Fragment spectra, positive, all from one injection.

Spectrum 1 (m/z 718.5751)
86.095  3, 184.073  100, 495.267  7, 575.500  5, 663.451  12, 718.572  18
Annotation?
Level 3: PC O-32:1 | C40H80NO7P | [M+H]+. Only the total of carbons and double bonds is known. It comes off at 1334 s.
Peak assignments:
  575.500: C37H67O4+
  718.572: C40H81NO7P+ (precursor)

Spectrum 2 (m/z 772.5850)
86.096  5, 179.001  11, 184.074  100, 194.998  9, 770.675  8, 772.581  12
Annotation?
The ion is C43H83NO8P+. Likely class: Glycerophospholipids. It comes off at 1247 s.
Peak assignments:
  86.096: C5H12N+
  772.581: C43H83NO8P+ (precursor)

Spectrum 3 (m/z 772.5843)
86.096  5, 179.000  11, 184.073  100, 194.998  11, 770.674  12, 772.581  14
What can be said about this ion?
The ion is C43H83NO8P+. Likely class: Glycerophospholipids. It comes off at 1262 s.
Peak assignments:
  86.096: C5H12N+
  772.581: C43H83NO8P+ (precursor)

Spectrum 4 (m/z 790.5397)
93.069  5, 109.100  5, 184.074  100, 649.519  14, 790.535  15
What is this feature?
The ion is C45H77NO8P+. Likely class: Glycerophospholipids. It comes off at 1218 s.
Peak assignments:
  93.069: C7H9+
  109.100: C8H13+
  649.519: C43H69O4+
  790.535: C45H77NO8P+ (precursor)

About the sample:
Organism: Mus musculus
Acquired on: impact II
Preparation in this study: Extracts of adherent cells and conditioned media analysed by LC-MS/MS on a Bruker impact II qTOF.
Strain: RAW264.7
Treatment: exposed to B. thailandensis
Material: cells
Time: 24 h post exposure
Dose: MOI 20
Study: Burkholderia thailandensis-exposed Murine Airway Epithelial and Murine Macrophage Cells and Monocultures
